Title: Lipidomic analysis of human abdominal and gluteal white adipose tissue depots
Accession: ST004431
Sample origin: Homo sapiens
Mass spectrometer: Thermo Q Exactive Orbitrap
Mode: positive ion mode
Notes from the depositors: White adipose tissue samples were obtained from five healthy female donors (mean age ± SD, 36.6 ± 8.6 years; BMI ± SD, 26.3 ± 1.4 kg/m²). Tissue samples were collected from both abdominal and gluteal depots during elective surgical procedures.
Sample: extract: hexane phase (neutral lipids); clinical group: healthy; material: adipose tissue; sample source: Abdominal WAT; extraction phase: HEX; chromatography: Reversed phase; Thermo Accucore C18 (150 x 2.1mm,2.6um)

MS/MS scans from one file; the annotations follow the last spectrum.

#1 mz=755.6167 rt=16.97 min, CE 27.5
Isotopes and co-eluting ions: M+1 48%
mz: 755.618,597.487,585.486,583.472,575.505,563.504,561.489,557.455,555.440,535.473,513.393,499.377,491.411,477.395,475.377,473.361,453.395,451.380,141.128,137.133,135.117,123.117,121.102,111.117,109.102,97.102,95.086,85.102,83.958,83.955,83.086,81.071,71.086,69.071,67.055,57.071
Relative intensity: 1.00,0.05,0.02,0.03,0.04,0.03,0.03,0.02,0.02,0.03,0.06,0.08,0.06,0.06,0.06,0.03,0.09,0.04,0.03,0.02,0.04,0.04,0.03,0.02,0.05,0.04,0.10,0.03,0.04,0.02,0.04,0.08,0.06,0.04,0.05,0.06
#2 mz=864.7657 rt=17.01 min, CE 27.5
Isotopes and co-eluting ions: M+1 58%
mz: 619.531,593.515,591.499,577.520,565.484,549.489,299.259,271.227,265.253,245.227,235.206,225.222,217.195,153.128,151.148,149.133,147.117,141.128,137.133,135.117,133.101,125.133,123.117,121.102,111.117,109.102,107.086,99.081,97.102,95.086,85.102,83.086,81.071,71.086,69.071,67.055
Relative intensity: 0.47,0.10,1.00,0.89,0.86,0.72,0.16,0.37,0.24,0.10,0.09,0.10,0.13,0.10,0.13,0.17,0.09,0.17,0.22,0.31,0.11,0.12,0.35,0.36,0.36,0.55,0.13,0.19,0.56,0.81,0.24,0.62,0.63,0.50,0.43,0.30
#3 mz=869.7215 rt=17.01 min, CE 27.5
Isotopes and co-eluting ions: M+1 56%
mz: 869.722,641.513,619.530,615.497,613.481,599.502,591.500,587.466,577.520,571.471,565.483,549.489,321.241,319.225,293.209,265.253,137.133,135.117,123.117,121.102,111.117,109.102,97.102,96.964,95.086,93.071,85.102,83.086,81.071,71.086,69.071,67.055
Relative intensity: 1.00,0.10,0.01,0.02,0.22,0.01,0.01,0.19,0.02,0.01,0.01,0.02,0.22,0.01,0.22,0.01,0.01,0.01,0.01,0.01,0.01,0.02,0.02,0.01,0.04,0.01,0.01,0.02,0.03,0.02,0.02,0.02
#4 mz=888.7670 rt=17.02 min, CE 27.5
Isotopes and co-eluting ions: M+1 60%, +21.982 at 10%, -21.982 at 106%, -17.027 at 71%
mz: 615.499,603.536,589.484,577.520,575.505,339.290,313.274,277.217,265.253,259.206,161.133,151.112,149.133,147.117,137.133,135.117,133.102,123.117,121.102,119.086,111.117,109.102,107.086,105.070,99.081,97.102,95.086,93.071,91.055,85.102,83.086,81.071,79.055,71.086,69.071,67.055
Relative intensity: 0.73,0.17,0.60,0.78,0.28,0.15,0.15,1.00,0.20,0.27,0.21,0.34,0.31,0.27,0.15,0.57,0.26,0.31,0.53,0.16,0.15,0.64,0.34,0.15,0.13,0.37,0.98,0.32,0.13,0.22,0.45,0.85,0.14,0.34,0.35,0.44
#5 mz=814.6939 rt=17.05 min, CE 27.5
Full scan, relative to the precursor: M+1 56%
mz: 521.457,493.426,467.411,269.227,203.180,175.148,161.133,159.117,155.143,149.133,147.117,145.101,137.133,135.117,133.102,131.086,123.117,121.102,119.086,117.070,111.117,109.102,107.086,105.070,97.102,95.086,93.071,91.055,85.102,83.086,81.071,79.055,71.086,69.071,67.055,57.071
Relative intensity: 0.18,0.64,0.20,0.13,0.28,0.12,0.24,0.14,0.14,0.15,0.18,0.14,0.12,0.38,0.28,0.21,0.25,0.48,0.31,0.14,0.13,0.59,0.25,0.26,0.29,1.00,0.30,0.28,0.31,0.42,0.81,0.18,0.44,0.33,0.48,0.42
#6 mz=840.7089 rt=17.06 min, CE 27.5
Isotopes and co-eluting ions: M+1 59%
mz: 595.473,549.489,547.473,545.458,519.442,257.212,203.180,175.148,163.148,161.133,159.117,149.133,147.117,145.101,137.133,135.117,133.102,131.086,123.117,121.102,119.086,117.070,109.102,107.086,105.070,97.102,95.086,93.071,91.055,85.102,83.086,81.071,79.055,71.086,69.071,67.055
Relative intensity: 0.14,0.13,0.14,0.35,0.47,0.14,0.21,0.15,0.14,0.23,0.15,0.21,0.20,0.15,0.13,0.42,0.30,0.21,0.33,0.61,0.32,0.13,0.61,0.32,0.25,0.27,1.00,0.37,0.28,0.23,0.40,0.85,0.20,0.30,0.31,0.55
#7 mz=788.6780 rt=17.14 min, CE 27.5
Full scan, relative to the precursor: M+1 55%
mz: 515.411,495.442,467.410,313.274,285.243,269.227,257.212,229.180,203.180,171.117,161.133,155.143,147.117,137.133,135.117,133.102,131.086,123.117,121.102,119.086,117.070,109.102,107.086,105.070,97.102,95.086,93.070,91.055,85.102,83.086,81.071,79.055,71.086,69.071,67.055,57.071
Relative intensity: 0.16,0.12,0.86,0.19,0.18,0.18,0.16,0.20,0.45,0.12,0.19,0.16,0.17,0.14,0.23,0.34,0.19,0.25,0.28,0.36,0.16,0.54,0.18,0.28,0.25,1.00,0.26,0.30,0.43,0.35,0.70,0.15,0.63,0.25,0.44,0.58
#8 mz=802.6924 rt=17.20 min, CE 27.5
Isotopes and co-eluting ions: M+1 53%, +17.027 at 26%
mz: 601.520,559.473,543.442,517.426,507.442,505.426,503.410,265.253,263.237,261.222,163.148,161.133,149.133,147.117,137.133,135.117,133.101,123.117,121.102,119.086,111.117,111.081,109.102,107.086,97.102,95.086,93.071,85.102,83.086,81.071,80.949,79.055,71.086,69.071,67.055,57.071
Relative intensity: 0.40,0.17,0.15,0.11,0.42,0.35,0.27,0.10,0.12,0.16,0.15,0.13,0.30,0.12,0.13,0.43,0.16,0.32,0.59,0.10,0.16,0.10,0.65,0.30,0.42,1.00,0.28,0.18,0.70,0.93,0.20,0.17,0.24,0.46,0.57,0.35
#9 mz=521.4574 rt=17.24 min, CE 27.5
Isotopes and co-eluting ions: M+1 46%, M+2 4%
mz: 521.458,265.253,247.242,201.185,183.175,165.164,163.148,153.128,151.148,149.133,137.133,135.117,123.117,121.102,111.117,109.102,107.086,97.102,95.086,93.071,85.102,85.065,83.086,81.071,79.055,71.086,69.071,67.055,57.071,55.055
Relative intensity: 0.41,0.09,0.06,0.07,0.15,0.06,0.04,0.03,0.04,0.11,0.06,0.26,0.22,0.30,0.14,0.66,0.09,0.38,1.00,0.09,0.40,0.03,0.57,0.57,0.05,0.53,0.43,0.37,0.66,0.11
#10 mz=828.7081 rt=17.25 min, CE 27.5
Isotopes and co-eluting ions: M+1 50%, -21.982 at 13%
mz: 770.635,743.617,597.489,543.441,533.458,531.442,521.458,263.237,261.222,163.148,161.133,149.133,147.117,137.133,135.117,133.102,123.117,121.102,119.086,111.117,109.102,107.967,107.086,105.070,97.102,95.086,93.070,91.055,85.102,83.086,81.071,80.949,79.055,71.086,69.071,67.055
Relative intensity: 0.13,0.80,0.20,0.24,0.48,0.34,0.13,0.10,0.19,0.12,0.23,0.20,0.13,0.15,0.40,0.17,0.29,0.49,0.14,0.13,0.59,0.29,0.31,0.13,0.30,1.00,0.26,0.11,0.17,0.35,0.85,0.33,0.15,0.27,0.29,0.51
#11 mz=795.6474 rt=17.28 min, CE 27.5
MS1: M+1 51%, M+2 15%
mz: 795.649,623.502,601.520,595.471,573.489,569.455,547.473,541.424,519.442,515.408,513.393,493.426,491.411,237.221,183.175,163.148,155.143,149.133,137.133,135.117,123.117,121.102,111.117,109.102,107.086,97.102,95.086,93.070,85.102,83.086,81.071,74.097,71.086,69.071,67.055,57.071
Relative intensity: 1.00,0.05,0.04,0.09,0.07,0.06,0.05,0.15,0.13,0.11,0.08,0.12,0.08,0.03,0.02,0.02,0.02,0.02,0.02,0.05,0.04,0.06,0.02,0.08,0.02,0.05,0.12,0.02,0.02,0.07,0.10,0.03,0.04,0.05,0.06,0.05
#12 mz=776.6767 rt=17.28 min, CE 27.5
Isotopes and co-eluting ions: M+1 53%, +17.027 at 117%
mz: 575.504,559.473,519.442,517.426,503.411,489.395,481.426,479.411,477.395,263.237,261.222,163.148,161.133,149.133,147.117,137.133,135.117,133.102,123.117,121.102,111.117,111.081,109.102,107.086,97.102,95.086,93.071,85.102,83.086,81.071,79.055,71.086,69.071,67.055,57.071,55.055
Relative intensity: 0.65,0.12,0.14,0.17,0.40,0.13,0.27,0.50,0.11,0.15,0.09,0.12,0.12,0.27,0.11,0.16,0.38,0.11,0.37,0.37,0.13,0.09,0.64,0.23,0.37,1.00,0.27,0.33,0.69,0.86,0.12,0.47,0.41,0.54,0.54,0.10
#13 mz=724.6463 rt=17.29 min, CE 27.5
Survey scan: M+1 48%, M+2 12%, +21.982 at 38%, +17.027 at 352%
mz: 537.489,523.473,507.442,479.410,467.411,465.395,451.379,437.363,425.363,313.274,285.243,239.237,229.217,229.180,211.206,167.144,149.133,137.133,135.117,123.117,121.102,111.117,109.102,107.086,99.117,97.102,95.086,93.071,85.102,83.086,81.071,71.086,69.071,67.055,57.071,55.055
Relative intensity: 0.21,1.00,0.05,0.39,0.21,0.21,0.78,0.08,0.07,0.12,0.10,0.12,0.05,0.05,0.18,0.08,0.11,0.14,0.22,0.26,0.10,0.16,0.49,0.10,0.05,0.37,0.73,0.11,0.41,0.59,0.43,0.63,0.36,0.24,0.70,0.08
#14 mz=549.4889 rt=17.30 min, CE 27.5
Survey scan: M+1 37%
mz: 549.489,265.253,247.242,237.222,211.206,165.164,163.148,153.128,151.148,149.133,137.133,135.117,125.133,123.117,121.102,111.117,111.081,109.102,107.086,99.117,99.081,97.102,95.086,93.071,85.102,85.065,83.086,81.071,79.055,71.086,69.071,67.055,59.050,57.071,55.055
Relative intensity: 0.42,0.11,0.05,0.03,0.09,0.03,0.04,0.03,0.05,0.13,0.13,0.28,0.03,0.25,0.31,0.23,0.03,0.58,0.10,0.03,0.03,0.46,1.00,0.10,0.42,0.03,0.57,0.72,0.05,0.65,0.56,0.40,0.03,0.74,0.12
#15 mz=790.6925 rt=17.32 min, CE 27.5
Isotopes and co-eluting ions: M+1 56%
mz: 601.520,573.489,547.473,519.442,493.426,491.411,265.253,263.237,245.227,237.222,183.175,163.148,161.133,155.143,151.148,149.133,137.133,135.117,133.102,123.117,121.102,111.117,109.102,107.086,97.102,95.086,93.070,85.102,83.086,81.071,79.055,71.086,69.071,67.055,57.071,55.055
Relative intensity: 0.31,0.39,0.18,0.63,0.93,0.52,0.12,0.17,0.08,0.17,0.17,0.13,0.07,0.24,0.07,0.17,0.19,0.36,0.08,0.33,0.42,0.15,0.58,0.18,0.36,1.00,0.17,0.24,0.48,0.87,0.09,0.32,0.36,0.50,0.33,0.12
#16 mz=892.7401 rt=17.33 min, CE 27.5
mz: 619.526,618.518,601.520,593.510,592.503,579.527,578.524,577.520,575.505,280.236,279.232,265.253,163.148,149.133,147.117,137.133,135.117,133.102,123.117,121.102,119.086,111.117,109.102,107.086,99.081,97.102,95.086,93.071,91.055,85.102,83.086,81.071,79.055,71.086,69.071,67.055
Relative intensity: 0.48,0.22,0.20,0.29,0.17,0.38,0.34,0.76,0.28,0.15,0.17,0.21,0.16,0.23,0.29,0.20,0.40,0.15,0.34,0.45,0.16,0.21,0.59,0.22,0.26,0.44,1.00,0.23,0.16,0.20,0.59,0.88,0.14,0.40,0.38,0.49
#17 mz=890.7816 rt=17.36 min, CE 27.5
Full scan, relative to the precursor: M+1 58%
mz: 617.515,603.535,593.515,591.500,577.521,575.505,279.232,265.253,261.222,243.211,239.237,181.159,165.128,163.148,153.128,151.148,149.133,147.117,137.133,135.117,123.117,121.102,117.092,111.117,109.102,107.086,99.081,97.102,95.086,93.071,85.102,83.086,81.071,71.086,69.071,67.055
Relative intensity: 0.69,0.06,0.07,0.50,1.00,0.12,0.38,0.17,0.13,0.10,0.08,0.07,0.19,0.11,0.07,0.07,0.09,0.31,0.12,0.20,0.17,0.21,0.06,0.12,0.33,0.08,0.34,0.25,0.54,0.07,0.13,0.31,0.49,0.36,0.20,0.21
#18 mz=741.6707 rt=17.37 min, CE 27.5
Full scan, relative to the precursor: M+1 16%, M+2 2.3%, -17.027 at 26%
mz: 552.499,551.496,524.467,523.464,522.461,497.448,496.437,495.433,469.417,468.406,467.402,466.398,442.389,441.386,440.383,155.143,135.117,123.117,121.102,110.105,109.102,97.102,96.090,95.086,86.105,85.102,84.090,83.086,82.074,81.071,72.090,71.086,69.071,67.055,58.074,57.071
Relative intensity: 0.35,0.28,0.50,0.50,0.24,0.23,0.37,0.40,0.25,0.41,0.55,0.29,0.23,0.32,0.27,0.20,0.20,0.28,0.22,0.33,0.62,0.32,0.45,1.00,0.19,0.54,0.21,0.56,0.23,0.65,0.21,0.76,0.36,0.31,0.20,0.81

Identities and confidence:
1 (755.6167): C46H84NaO6+; most likely C46H84O6 as [M+Na]+. No structure assigned. Class: Glycerolipids.
Fragment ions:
- m/z 57.071 C4H9+
- m/z 67.055 C5H7+
- m/z 69.071 C5H9+
- m/z 71.086 C5H11+
- m/z 81.071 C6H9+
- m/z 83.086 C6H11+
- m/z 85.102 C6H13+
- m/z 95.086 C7H11+
- m/z 97.102 C7H13+
- m/z 109.102 C8H13+
- m/z 111.117 C8H15+
- m/z 141.128 C9H17O+
- m/z 473.361 C28H50NaO4+
- m/z 475.377 C28H52NaO4+
- m/z 499.377 C30H52NaO4+
- m/z 513.393 C31H54NaO4+
- m/z 555.440 C34H60NaO4+
- m/z 557.455 C34H62NaO4+
- m/z 563.504 C34H68NaO4+
- m/z 583.472 C36H64NaO4+
- m/z 585.486 C36H66NaO4+
- m/z 597.487 C37H66NaO4+
- m/z 755.618 precursor
2 (864.7657): Ion formula probably C53H102NO7+.
Fragment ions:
- m/z 67.055 C5H7+
- m/z 69.071 C5H9+
- m/z 71.086 C5H11+
- m/z 81.071 C6H9+
- m/z 83.086 C6H11+
- m/z 85.102 C6H13+
- m/z 95.086 C7H11+
- m/z 97.102 C7H13+
- m/z 99.081 C6H11O+
- m/z 107.086 C8H11+
- m/z 109.102 C8H13+
- m/z 111.117 C8H15+
- m/z 125.133 C9H17+
- m/z 133.101 C10H13+
- m/z 141.128 C9H17O+
- m/z 147.117 C11H15+
- m/z 151.148 C11H19+
- m/z 153.128 C10H17O+
- m/z 217.195 C16H25+
- m/z 225.222 C15H29O+
- m/z 235.206 C16H27O+
- m/z 245.227 C18H29+
- m/z 265.253 C18H33O+
- m/z 271.227 C16H31O3+
- m/z 299.259 C18H35O3+
- m/z 549.489 C35H65O4+
- m/z 565.484 C35H65O5+
- m/z 577.520 C37H69O4+
- m/z 591.499 C37H67O5+
- m/z 593.515 C37H69O5+
- m/z 619.531 C39H71O5+
3 (869.7215): Ion formula probably C53H98NaO7+.
Fragment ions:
- m/z 67.055 C5H7+
- m/z 69.071 C5H9+
- m/z 71.086 C5H11+
- m/z 81.071 C6H9+
- m/z 83.086 C6H11+
- m/z 85.102 C6H13+
- m/z 95.086 C7H11+
- m/z 97.102 C7H13+
- m/z 109.102 C8H13+
- m/z 111.117 C8H15+
- m/z 293.209 C16H30NaO3+
- m/z 319.225 C18H32NaO3+
- m/z 321.241 C18H34NaO3+
- m/z 565.483 C33H66NaO5+
- m/z 571.471 C35H64NaO4+
- m/z 577.520 C35H70NaO4+
- m/z 587.466 C35H64NaO5+
- m/z 599.502 C37H68NaO4+
- m/z 613.481 C37H66NaO5+
- m/z 615.497 C37H68NaO5+
- m/z 641.513 C39H70NaO5+
- m/z 869.722 precursor
4 (888.7670): Ion formula C55H102NO7+; adduct and structure open. Class: Glycerolipids.
Fragment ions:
- m/z 67.055 C5H7+
- m/z 69.071 C5H9+
- m/z 71.086 C5H11+
- m/z 79.055 C6H7+
- m/z 81.071 C6H9+
- m/z 83.086 C6H11+
- m/z 85.102 C6H13+
- m/z 91.055 C7H7+
- m/z 93.071 C7H9+
- m/z 95.086 C7H11+
- m/z 97.102 C7H13+
- m/z 99.081 C6H11O+
- m/z 105.070 C8H9+
- m/z 107.086 C8H11+
- m/z 109.102 C8H13+
- m/z 111.117 C8H15+
- m/z 119.086 C9H11+
- m/z 133.102 C10H13+
- m/z 147.117 C11H15+
- m/z 151.112 C10H15O+
- m/z 161.133 C12H17+
- m/z 259.206 C18H27O+
- m/z 265.253 C18H33O+
- m/z 277.217 C18H29O2+
- m/z 339.290 C21H39O3+
- m/z 575.505 C37H67O4+
- m/z 577.520 C37H69O4+
- m/z 589.484 C37H65O5+
- m/z 603.536 C39H71O4+
- m/z 615.499 C39H67O5+
5 (814.6939): C51H92NO6+; most likely C51H88O6 as [M+NH4]+. No structure assigned. Class: Glycerolipids.
Fragment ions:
- m/z 57.071 C4H9+
- m/z 67.055 C5H7+
- m/z 69.071 C5H9+
- m/z 71.086 C5H11+
- m/z 79.055 C6H7+
- m/z 81.071 C6H9+
- m/z 83.086 C6H11+
- m/z 85.102 C6H13+
- m/z 91.055 C7H7+
- m/z 93.071 C7H9+
- m/z 95.086 C7H11+
- m/z 97.102 C7H13+
- m/z 105.070 C8H9+
- m/z 107.086 C8H11+
- m/z 109.102 C8H13+
- m/z 111.117 C8H15+
- m/z 117.070 C9H9+
- m/z 119.086 C9H11+
- m/z 131.086 C10H11+
- m/z 133.102 C10H13+
- m/z 145.101 C11H13+
- m/z 147.117 C11H15+
- m/z 155.143 C10H19O+
- m/z 159.117 C12H15+
- m/z 161.133 C12H17+
- m/z 175.148 C13H19+
- m/z 203.180 C15H23+
- m/z 269.227 C20H29+
- m/z 467.411 C29H55O4+
- m/z 493.426 C31H57O4+
- m/z 521.457 C33H61O4+
6 (840.7089): triacylglycerol; TG 50:6; C53H90O6; [M+NH4]+. Sum composition; the individual chains are not resolved.
Fragment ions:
- m/z 67.055 C5H7+
- m/z 69.071 C5H9+
- m/z 71.086 C5H11+
- m/z 79.055 C6H7+
- m/z 81.071 C6H9+
- m/z 83.086 C6H11+
- m/z 85.102 C6H13+
- m/z 91.055 C7H7+
- m/z 93.071 C7H9+
- m/z 95.086 C7H11+
- m/z 97.102 C7H13+
- m/z 105.070 C8H9+
- m/z 107.086 C8H11+
- m/z 109.102 C8H13+
- m/z 117.070 C9H9+
- m/z 119.086 C9H11+
- m/z 131.086 C10H11+
- m/z 133.102 C10H13+
- m/z 145.101 C11H13+
- m/z 147.117 C11H15+
- m/z 159.117 C12H15+
- m/z 161.133 C12H17+
- m/z 163.148 C12H19+
- m/z 175.148 C13H19+
- m/z 203.180 C15H23+
- m/z 257.212 C15H29O3+
- m/z 519.442 C33H59O4+
- m/z 545.458 C35H61O4+
- m/z 547.473 C35H63O4+
- m/z 549.489 C35H65O4+
- m/z 595.473 C39H63O4+
7 (788.6780): C49H90NO6+; most likely C49H86O6 as [M+NH4]+. No structure assigned. Class: Glycerolipids. (p = 0.97).
Fragment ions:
- m/z 57.071 C4H9+
- m/z 67.055 C5H7+
- m/z 69.071 C5H9+
- m/z 71.086 C5H11+
- m/z 79.055 C6H7+
- m/z 81.071 C6H9+
- m/z 83.086 C6H11+
- m/z 85.102 C6H13+
- m/z 91.055 C7H7+
- m/z 93.070 C7H9+
- m/z 95.086 C7H11+
- m/z 97.102 C7H13+
- m/z 105.070 C8H9+
- m/z 107.086 C8H11+
- m/z 109.102 C8H13+
- m/z 117.070 C9H9+
- m/z 119.086 C9H11+
- m/z 131.086 C10H11+
- m/z 133.102 C10H13+
- m/z 147.117 C11H15+
- m/z 155.143 C10H19O+
- m/z 161.133 C12H17+
- m/z 171.117 C13H15+
- m/z 203.180 C15H23+
- m/z 229.180 C13H25O3+
- m/z 257.212 C15H29O3+
- m/z 269.227 C20H29+
- m/z 285.243 C17H33O3+
- m/z 467.410 C29H55O4+
- m/z 495.442 C31H59O4+
- m/z 515.411 C33H55O4+
8 (802.6924): Level 3: TG 47:4 | C50H88O6 | [M+NH4]+.
Fragment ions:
- m/z 57.071 C4H9+
- m/z 67.055 C5H7+
- m/z 69.071 C5H9+
- m/z 71.086 C5H11+
- m/z 79.055 C6H7+
- m/z 81.071 C6H9+
- m/z 83.086 C6H11+
- m/z 85.102 C6H13+
- m/z 93.071 C7H9+
- m/z 95.086 C7H11+
- m/z 97.102 C7H13+
- m/z 107.086 C8H11+
- m/z 109.102 C8H13+
- m/z 111.081 C7H11O+
- m/z 111.117 C8H15+
- m/z 119.086 C9H11+
- m/z 133.101 C10H13+
- m/z 147.117 C11H15+
- m/z 161.133 C12H17+
- m/z 163.148 C12H19+
- m/z 263.237 C18H31O+
- m/z 503.410 C32H55O4+
- m/z 505.426 C32H57O4+
- m/z 507.442 C32H59O4+
- m/z 517.426 C33H57O4+
- m/z 543.442 C35H59O4+
- m/z 559.473 C36H63O4+
- m/z 601.520 C39H69O4+
9 (521.4574): Ion formula C33H61O4+; adduct and structure open. Class: Glycerolipids. (p = 0.99).
Fragment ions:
- m/z 55.055 C4H7+
- m/z 57.071 C4H9+
- m/z 67.055 C5H7+
- m/z 69.071 C5H9+
- m/z 71.086 C5H11+
- m/z 79.055 C6H7+
- m/z 81.071 C6H9+
- m/z 83.086 C6H11+
- m/z 85.102 C6H13+
- m/z 93.071 C7H9+
- m/z 95.086 C7H11+
- m/z 97.102 C7H13+
- m/z 107.086 C8H11+
- m/z 109.102 C8H13+
- m/z 111.117 C8H15+
- m/z 165.164 C12H21+
- m/z 183.175 C12H23O+
- m/z 201.185 C12H25O2+
- m/z 247.242 C18H31+
- m/z 265.253 C18H33O+
- m/z 521.458 precursor
10 (828.7081): [M+NH4]+ of TG 49:5, C52H90O6 (rule-based lipid annotation).
Fragment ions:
- m/z 67.055 C5H7+
- m/z 69.071 C5H9+
- m/z 71.086 C5H11+
- m/z 79.055 C6H7+
- m/z 81.071 C6H9+
- m/z 83.086 C6H11+
- m/z 85.102 C6H13+
- m/z 91.055 C7H7+
- m/z 93.070 C7H9+
- m/z 95.086 C7H11+
- m/z 97.102 C7H13+
- m/z 105.070 C8H9+
- m/z 107.086 C8H11+
- m/z 109.102 C8H13+
- m/z 111.117 C8H15+
- m/z 119.086 C9H11+
- m/z 133.102 C10H13+
- m/z 147.117 C11H15+
- m/z 161.133 C12H17+
- m/z 163.148 C12H19+
- m/z 261.222 C18H29O+
- m/z 521.458 C33H61O4+
- m/z 531.442 C34H59O4+
- m/z 533.458 C34H61O4+
- m/z 597.489 C39H65O4+
- m/z 770.635 C48H84NO6+ (C4H10 lost)
11 (795.6474): Ion formula probably C49H88NaO6+.
Fragment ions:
- m/z 57.071 C4H9+
- m/z 67.055 C5H7+
- m/z 69.071 C5H9+
- m/z 71.086 C5H11+
- m/z 81.071 C6H9+
- m/z 83.086 C6H11+
- m/z 85.102 C6H13+
- m/z 93.070 C7H9+
- m/z 95.086 C7H11+
- m/z 97.102 C7H13+
- m/z 107.086 C8H11+
- m/z 109.102 C8H13+
- m/z 111.117 C8H15+
- m/z 155.143 C10H19O+
- m/z 163.148 C12H19+
- m/z 183.175 C12H23O+
- m/z 513.393 C31H54NaO4+
- m/z 515.408 C31H56NaO4+
- m/z 541.424 C33H58NaO4+
- m/z 569.455 C35H62NaO4+
- m/z 595.471 C37H64NaO4+
- m/z 623.502 C39H68NaO4+
- m/z 795.649 precursor
12 (776.6767): Lipid: TG 45:3 (C48H86O6, [M+NH4]+).
Fragment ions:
- m/z 55.055 C4H7+
- m/z 57.071 C4H9+
- m/z 67.055 C5H7+
- m/z 69.071 C5H9+
- m/z 71.086 C5H11+
- m/z 79.055 C6H7+
- m/z 81.071 C6H9+
- m/z 83.086 C6H11+
- m/z 85.102 C6H13+
- m/z 93.071 C7H9+
- m/z 95.086 C7H11+
- m/z 97.102 C7H13+
- m/z 107.086 C8H11+
- m/z 109.102 C8H13+
- m/z 111.081 C7H11O+
- m/z 111.117 C8H15+
- m/z 133.102 C10H13+
- m/z 147.117 C11H15+
- m/z 161.133 C12H17+
- m/z 163.148 C12H19+
- m/z 261.222 C18H29O+
- m/z 263.237 C18H31O+
- m/z 477.395 C30H53O4+
- m/z 479.411 C30H55O4+
- m/z 481.426 C30H57O4+
- m/z 489.395 C31H53O4+
- m/z 503.411 C32H55O4+
- m/z 517.426 C33H57O4+
- m/z 519.442 C33H59O4+
- m/z 559.473 C36H63O4+
- m/z 575.504 C37H67O4+
13 (724.6463): Level 3: TG 41:1 | C44H82O6 | [M+NH4]+.
Fragment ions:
- m/z 55.055 C4H7+
- m/z 57.071 C4H9+
- m/z 67.055 C5H7+
- m/z 69.071 C5H9+
- m/z 71.086 C5H11+
- m/z 81.071 C6H9+
- m/z 83.086 C6H11+
- m/z 85.102 C6H13+
- m/z 93.071 C7H9+
- m/z 95.086 C7H11+
- m/z 97.102 C7H13+
- m/z 99.117 C7H15+
- m/z 107.086 C8H11+
- m/z 109.102 C8H13+
- m/z 111.117 C8H15+
- m/z 167.144 C11H19O+
- m/z 211.206 C14H27O+
- m/z 229.180 C13H25O3+
- m/z 229.217 C14H29O2+
- m/z 239.237 C16H31O+
- m/z 285.243 C17H33O3+
- m/z 313.274 C19H37O3+
- m/z 425.363 C26H49O4+
- m/z 437.363 C27H49O4+
- m/z 451.379 C28H51O4+
- m/z 465.395 C29H53O4+
- m/z 467.411 C29H55O4+
- m/z 479.410 C30H55O4+
- m/z 507.442 C32H59O4+
- m/z 523.473 C33H63O4+
- m/z 537.489 C34H65O4+
14 (549.4889): Ion formula C35H65O4+; adduct and structure open. Class: Glycerolipids. (p = 1.00).
Fragment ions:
- m/z 55.055 C4H7+
- m/z 57.071 C4H9+
- m/z 67.055 C5H7+
- m/z 69.071 C5H9+
- m/z 71.086 C5H11+
- m/z 79.055 C6H7+
- m/z 81.071 C6H9+
- m/z 83.086 C6H11+
- m/z 85.102 C6H13+
- m/z 93.071 C7H9+
- m/z 95.086 C7H11+
- m/z 97.102 C7H13+
- m/z 107.086 C8H11+
- m/z 109.102 C8H13+
- m/z 111.117 C8H15+
- m/z 151.148 C11H19+
- m/z 163.148 C12H19+
- m/z 211.206 C14H27O+
- m/z 247.242 C18H31+
- m/z 265.253 C18H33O+
- m/z 549.489 precursor
15 (790.6925): [M+NH4]+ of TG 46:3, C49H88O6 (rule-based lipid annotation).
Fragment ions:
- m/z 55.055 C4H7+
- m/z 57.071 C4H9+
- m/z 67.055 C5H7+
- m/z 69.071 C5H9+
- m/z 71.086 C5H11+
- m/z 79.055 C6H7+
- m/z 81.071 C6H9+
- m/z 83.086 C6H11+
- m/z 85.102 C6H13+
- m/z 93.070 C7H9+
- m/z 95.086 C7H11+
- m/z 97.102 C7H13+
- m/z 107.086 C8H11+
- m/z 109.102 C8H13+
- m/z 111.117 C8H15+
- m/z 133.102 C10H13+
- m/z 151.148 C11H19+
- m/z 155.143 C10H19O+
- m/z 161.133 C12H17+
- m/z 163.148 C12H19+
- m/z 183.175 C12H23O+
- m/z 237.222 C16H29O+
- m/z 245.227 C18H29+
- m/z 263.237 C18H31O+
- m/z 265.253 C18H33O+
- m/z 491.411 C31H55O4+
- m/z 493.426 C31H57O4+
- m/z 519.442 C33H59O4+
- m/z 547.473 C35H63O4+
- m/z 573.489 C37H65O4+
- m/z 601.520 C39H69O4+
16 (892.7401): Ion formula C57H98NO6+; adduct and structure open. Class: Glycerolipids.
Fragment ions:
- m/z 67.055 C5H7+
- m/z 69.071 C5H9+
- m/z 71.086 C5H11+
- m/z 79.055 C6H7+
- m/z 81.071 C6H9+
- m/z 83.086 C6H11+
- m/z 85.102 C6H13+
- m/z 91.055 C7H7+
- m/z 93.071 C7H9+
- m/z 95.086 C7H11+
- m/z 97.102 C7H13+
- m/z 99.081 C6H11O+
- m/z 107.086 C8H11+
- m/z 109.102 C8H13+
- m/z 111.117 C8H15+
- m/z 119.086 C9H11+
- m/z 133.102 C10H13+
- m/z 147.117 C11H15+
- m/z 163.148 C12H19+
- m/z 265.253 C18H33O+
- m/z 279.232 C18H31O2+
- m/z 575.505 C37H67O4+
- m/z 577.520 C37H69O4+
- m/z 601.520 C39H69O4+
17 (890.7816): Ion formula probably C55H104NO7+.
Fragment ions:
- m/z 67.055 C5H7+
- m/z 69.071 C5H9+
- m/z 71.086 C5H11+
- m/z 81.071 C6H9+
- m/z 83.086 C6H11+
- m/z 85.102 C6H13+
- m/z 93.071 C7H9+
- m/z 95.086 C7H11+
- m/z 97.102 C7H13+
- m/z 99.081 C6H11O+
- m/z 107.086 C8H11+
- m/z 109.102 C8H13+
- m/z 111.117 C8H15+
- m/z 117.092 C6H13O2+
- m/z 147.117 C11H15+
- m/z 151.148 C11H19+
- m/z 153.128 C10H17O+
- m/z 163.148 C12H19+
- m/z 165.128 C11H17O+
- m/z 181.159 C12H21O+
- m/z 239.237 C16H31O+
- m/z 243.211 C18H27+
- m/z 261.222 C18H29O+
- m/z 265.253 C18H33O+
- m/z 279.232 C18H31O2+
- m/z 575.505 C37H67O4+
- m/z 577.521 C37H69O4+
- m/z 591.500 C37H67O5+
- m/z 593.515 C37H69O5+
- m/z 603.535 C39H71O4+
- m/z 617.515 C39H69O5+
18 (741.6707): Ion formula C44H89N2O6+; adduct and structure open. This ion alone may not settle the call. (p = 0.91).
Fragment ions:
- m/z 57.071 C4H9+
- m/z 67.055 C5H7+
- m/z 69.071 C5H9+
- m/z 71.086 C5H11+
- m/z 81.071 C6H9+
- m/z 83.086 C6H11+
- m/z 85.102 C6H13+
- m/z 95.086 C7H11+
- m/z 97.102 C7H13+
- m/z 109.102 C8H13+
- m/z 155.143 C10H19O+
- m/z 468.406 C28H54NO4+
- m/z 496.437 C30H58NO4+
